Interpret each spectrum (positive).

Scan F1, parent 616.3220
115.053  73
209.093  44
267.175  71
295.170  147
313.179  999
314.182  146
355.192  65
Unknown. It comes off at 10.9 min.

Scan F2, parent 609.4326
157.104  69
173.045  63
173.132  59 = C13H17+
191.054  52 = C7H11O6+
317.286  41
383.363  79 = C28H47+
393.351  493
394.354  89
411.361  999 = C29H47O+
412.364  214
429.370  237 = C29H49O2+
430.375  44
C35H61O8+; most likely C35H60O8 as [M+H]+. No structure assigned. Likely class: Steroids and steroid derivatives. It comes off at 11.0 min.

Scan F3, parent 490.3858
95.085  85 = C7H11+
109.100  100 = C8H13+
121.101  102
135.118  91
147.116  80 = C11H15+
149.131  110
161.134  93
163.146  91
175.147  88 = C13H19+
187.146  97
189.163  74 = C14H21+
191.178  104
201.163  98 = C15H21+
203.140  62
203.178  67 = C15H23+
205.159  63
205.194  115 = C15H25+
275.240  57
297.255  80 = C22H33+
313.179  119
329.172  249
383.297  88
399.326  64
409.344  67 = C29H45O+
427.352  111 = C29H47O2+
437.340  313 = C30H45O2+
438.350  86
439.358  89
441.336  76
454.338  119
455.349  999 = C30H47O3+
456.355  146
472.376  171 = C30H50NO3+
473.361  708 = C30H49O4+
474.363  159
490.382  339 = C30H52NO4+ (precursor)
The ion is C30H52NO4+. It comes off at 11.0 min.

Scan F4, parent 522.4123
95.085  50 = C7H11+
109.101  46 = C8H13+
115.054  101 = C9H7+
177.163  61 = C13H21+
191.179  484
205.196  49
209.096  50 = C15H13O+
237.184  72 = C15H25O2+
427.355  999 = C29H47O2+
428.360  182
487.376  118 = C31H51O4+
The ion is C31H56NO5+. It comes off at 11.1 min.

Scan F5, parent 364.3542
81.070  103 = C6H9+
83.085  70 = C6H11+
95.085  205 = C7H11+
97.101  131 = C7H13+
107.083  48
109.101  150 = C8H13+
111.081  51 = C7H11O+
111.116  118 = C8H15+
121.102  73
123.119  169
128.108  71
133.098  54
135.119  150
137.133  63
139.110  47 = C9H15O+
142.122  69 = C8H16NO+
147.115  111 = C11H15+
149.132  97
151.110  51 = C10H15O+
151.146  82 = C11H19+
161.132  55 = C12H17+
163.148  57 = C12H19+
165.130  68
170.155  49
175.147  83 = C13H19+
177.162  51 = C13H21+
184.168  55 = C11H22NO+
205.193  124 = C15H25+
219.211  78
226.217  48
282.280  59
329.319  290 = C24H41+
330.318  54
347.328  999 = C24H43O+
348.330  186
364.353  569 = C24H46NO+ (precursor)
The ion is C24H46NO+. It comes off at 11.2 min.

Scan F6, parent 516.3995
107.084  75 = C8H11+
109.100  260 = C8H13+
121.101  73
123.115  77
133.102  73
135.117  105 = C10H15+
159.118  83
163.149  81
173.135  91
175.147  108 = C13H19+
187.145  91
189.125  69
189.162  106 = C14H21+
191.180  276
199.148  67
201.161  77
203.181  158
205.198  79
243.214  84
403.337  251
404.343  67
421.344  999 = C30H45O+
422.351  256 = C30H46O+•
437.339  104 = C30H45O2+
438.355  113 = C26H48NO4+
439.355  426 = C30H47O2+
440.359  88
455.346  116
456.374  68
463.355  380 = C32H47O2+
481.363  893 = C32H49O3+
482.367  166
497.363  67
499.379  624
500.344  84
500.377  102
C32H54NO4+; most likely C32H50O4 as [M+NH4]+. No structure assigned. It comes off at 11.2 min.

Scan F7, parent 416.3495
95.085  70 = C7H11+
109.101  125 = C8H13+
121.101  51
127.113  65
137.134  41
149.132  67
153.090  72 = C9H13O2+
161.131  53 = C12H17+
163.146  60 = C12H19+
171.101  215
175.146  63 = C13H19+
177.162  194 = C13H21+
189.160  71
191.143  100 = C13H19O+
191.180  52
193.121  53 = C12H17O2+
193.158  55 = C13H21O+
203.178  104 = C15H23+
205.158  67 = C14H21O+
205.196  85
217.191  56
221.190  63 = C15H25O+
271.210  108
285.219  48 = C20H29O+
327.265  70 = C23H35O+
363.305  106
381.314  999 = C27H41O+
382.320  207
399.325  978 = C27H43O2+
400.326  174
416.349  108 = C27H46NO2+ (precursor)
The ion is C27H46NO2+. It comes off at 11.3 min.

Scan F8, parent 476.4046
95.085  43 = C7H11+
109.101  73 = C8H13+
121.102  46
123.116  49 = C9H15+
137.130  57
149.134  57
163.149  59
167.106  52 = C10H15O2+
177.163  44 = C13H21+
189.161  44
191.179  222
205.195  112
209.153  50 = C13H21O2+
217.195  41
219.210  126 = C16H27+
233.191  55
335.262  42
381.319  42
399.323  415 = C27H43O2+
400.326  94
401.336  77
402.344  52
405.350  226 = C30H45+
406.353  42
423.360  278 = C30H47O+
424.362  58
440.360  114 = C30H48O2+•
441.371  999 = C30H49O2+
442.374  182
457.371  78
458.366  164
459.380  512 = C30H51O3+
460.377  120 = C29H50NO3+
476.399  261
C30H54NO3+; most likely C30H50O3 as [M+NH4]+. No structure assigned. It comes off at 11.5 min.

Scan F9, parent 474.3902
95.085  58 = C7H11+
109.100  97 = C8H13+
121.100  74
133.102  46
135.115  88 = C10H15+
149.132  103
161.131  56 = C12H17+
163.147  59 = C12H19+
175.146  49 = C13H19+
177.163  106 = C13H21+
181.123  62
189.165  96
191.179  185
193.157  49 = C13H21O+
203.179  58 = C15H23+
205.196  80
207.172  61
217.196  100
219.168  52
249.188  49
379.297  49 = C27H39O+
397.308  176 = C27H41O2+
399.324  130 = C27H43O2+
401.340  64 = C27H45O2+
411.356  61
421.342  210
427.355  67 = C29H47O2+
428.360  70
438.349  70
439.354  999 = C30H47O2+
440.357  196
455.349  56
456.359  171
457.366  932 = C30H49O3+
458.373  147 = C30H50O3+•
474.386  437 = C30H52NO3+ (precursor)
C30H52NO3+; most likely C30H48O3 as [M+NH4]+. No structure assigned. It comes off at 11.6 min.

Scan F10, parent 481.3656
95.083  59
109.100  82 = C8H13+
121.100  103
123.115  36
135.116  39 = C10H15+
137.133  56
147.117  71 = C11H15+
161.134  52
163.149  32
175.150  39
187.147  40 = C14H19+
191.175  31
203.146  39
203.179  34 = C15H23+
205.193  60 = C15H25+
211.145  33
213.161  35
217.191  49
239.180  31
251.177  86 = C19H23+
265.192  64
267.210  32
269.223  50
285.220  72 = C20H29O+
291.206  45
293.227  37
403.335  359 = C30H43+
404.337  66
421.345  478 = C30H45O+
422.353  95 = C30H46O+•
427.352  48
445.364  115
446.371  52
463.355  266 = C32H47O2+
464.356  55
481.362  999 = C32H49O3+ (precursor)
The ion is C32H49O3+. It comes off at 11.6 min.

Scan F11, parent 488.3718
95.087  48
109.102  62
123.116  55 = C9H15+
137.134  68
181.086  54
187.151  44
189.167  54
191.179  58
201.163  68 = C15H21+
205.196  54
215.177  45
273.256  44 = C20H33+
369.313  140 = C26H41O+
395.296  42
411.322  50 = C28H43O2+
425.335  91
435.326  145
439.314  54
453.333  999 = C30H45O3+
454.339  189
469.355  50
470.362  84 = C30H48NO3+
471.345  956 = C30H47O4+
472.346  154
488.369  461 = C30H50NO4+ (precursor)
C30H50NO4+; most likely C30H46O4 as [M+NH4]+. No structure assigned. It comes off at 11.7 min.

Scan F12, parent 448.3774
413.337  70
430.367  999 = C28H48NO2+
431.368  255
448.374  528 = C28H50NO3+ (precursor)
The ion is C28H50NO3+. It comes off at 11.7 min.

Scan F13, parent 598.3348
107.049  170 = C7H7O+
149.096  249
159.079  46 = C11H11O+
175.074  66 = C11H11O2+
183.118  50
197.134  49
199.110  52 = C14H15O+
207.116  96 = C16H15+
211.111  96 = C15H15O+
225.126  103 = C16H17O+
227.105  73 = C15H15O2+
235.111  71 = C17H15O+
237.126  72 = C17H17O+
239.107  80
239.178  87 = C18H23+
249.161  211 = C19H21+
253.120  91 = C17H17O2+
267.174  527
268.178  52
277.157  396 = C20H21O+
295.168  999 = C20H23O2+
296.174  134
309.181  41
313.178  373 = C20H25O3+
314.183  63
327.193  71 = C21H27O3+
337.178  225 = C22H25O3+
338.184  40
355.190  219 = C22H27O4+
C34H48NO8+; most likely C34H44O8 as [M+NH4]+. No structure assigned. Likely class: Prenol lipids. It comes off at 11.7 min.

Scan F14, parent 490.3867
95.085  40 = C7H11+
109.100  85 = C8H13+
123.115  59
127.111  68 = C8H15O+
137.132  45 = C10H17+
149.132  77
161.130  48
163.147  43 = C12H19+
175.146  51 = C13H19+
177.164  99
181.120  44
189.159  45
191.178  108
201.169  42
203.178  52 = C15H23+
205.194  84 = C15H25+
217.197  62
261.255  62 = C19H33+
273.250  45
275.236  114
295.168  40
313.176  87
370.315  42
413.340  54 = C28H45O2+
427.357  424
428.359  80
437.342  165
438.350  46
439.351  57
454.339  145
455.349  999 = C30H47O3+
456.352  171
472.349  142
473.362  541 = C30H49O4+
474.368  86
490.386  482 = C30H52NO4+ (precursor)
C30H52NO4+; most likely C30H48O4 as [M+NH4]+. No structure assigned. It comes off at 11.8 min.

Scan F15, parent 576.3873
161.060  60
171.079  48 = C12H11O+
175.073  49
187.074  42 = C12H11O2+
199.110  56 = C14H15O+
211.110  74 = C15H15O+
221.130  43
225.126  113 = C16H17O+
227.107  57
237.126  62 = C17H17O+
239.107  64
239.142  52 = C17H19O+
239.179  51 = C18H23+
249.164  65
253.124  73
267.172  337 = C19H23O+
277.157  130 = C20H21O+
285.182  55 = C19H25O2+
295.168  999 = C20H23O2+
296.173  138
313.178  306 = C20H25O3+
314.180  60
355.190  81
C33H54NO7+; most likely C33H50O7 as [M+NH4]+. No structure assigned. Likely class: Prenol lipids. It comes off at 11.8 min.

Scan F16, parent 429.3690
95.085  344 = C7H11+
107.086  170 = C8H11+
109.100  162 = C8H13+
113.096  84 = C7H13O+
119.085  104 = C9H11+
121.099  159
123.116  115 = C9H15+
133.100  119 = C10H13+
135.119  154
137.136  81
147.115  126
149.131  182
159.117  89
161.132  204 = C12H17+
163.148  545 = C12H19+
175.145  147
177.164  292 = C13H21+
178.167  88
187.145  90
189.165  200
191.178  665
203.179  999 = C15H23+
204.181  102
205.190  99
207.176  234
217.193  130 = C16H25+
221.190  149
231.211  116
367.335  190 = C27H43+
393.347  411
394.354  82
395.321  108
395.353  76
411.361  860
412.357  233
413.325  98
C29H49O2+; most likely C29H48O2 as [M+H]+. No structure assigned. It comes off at 11.9 min.

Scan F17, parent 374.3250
81.069  202 = C6H9+
83.086  151 = C6H11+
93.070  90 = C7H9+
95.085  183 = C7H11+
97.100  175 = C7H13+
105.069  66 = C8H9+
107.084  104 = C8H11+
109.101  170 = C8H13+
111.117  109 = C8H15+
119.085  75 = C9H11+
121.102  195
123.116  144 = C9H15+
133.101  95 = C10H13+
135.116  370 = C10H15+
137.133  66
147.116  246 = C11H15+
149.131  265
151.112  94
153.129  68
161.133  106
163.110  102
163.144  78
165.127  175 = C11H17O+
167.143  148
175.147  91 = C13H19+
177.162  73 = C13H21+
181.121  201 = C11H17O2+
181.157  70 = C12H21O+
207.208  96
249.258  71
273.257  542 = C20H33+
291.267  999 = C20H35O+
292.269  107
307.262  150 = C20H35O2+
313.177  71
323.293  462
C21H44NO4+; most likely C21H40O4 as [M+NH4]+. No structure assigned. It comes off at 11.9 min.

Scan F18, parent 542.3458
151.111  170 = C10H15O+
195.114  83
197.096  70
209.132  73
223.111  40
237.127  184
251.178  97 = C19H23+
264.123  52 = C14H18NO4+
269.189  124 = C19H25O+
279.173  999 = C20H23O+
280.177  111
297.184  236 = C20H25O2+
525.321  65
C32H48NO6+; most likely C32H44O6 as [M+NH4]+. No structure assigned. Likely class: Prenol lipids. It comes off at 11.9 min.

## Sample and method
Species: Euphorbia abdelkuri
MS platform: maXis
Study design: Pooled ethyl acetate extracts of 43 Euphorbia species from a botanical garden greenhouse were profiled by LC-MS/MS to compare specialized metabolite diversity across species and subgeneric clades. The design is a species survey with one pooled extract per species.
Preparation in this study: Frozen whole plants ground, extracted with ethyl acetate then acetonitrile under sonication, redissolved at 10 mg/ml in methanol/acetonitrile 3:7 with ammonium formate; qTOF maXis II, ESI positive, reverse phase C18.
Extract: ethyl acetate then acetonitrile
Method: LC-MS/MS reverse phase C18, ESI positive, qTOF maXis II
Material: whole plant, pooled specimens
Setting: botanical garden greenhouse
Title: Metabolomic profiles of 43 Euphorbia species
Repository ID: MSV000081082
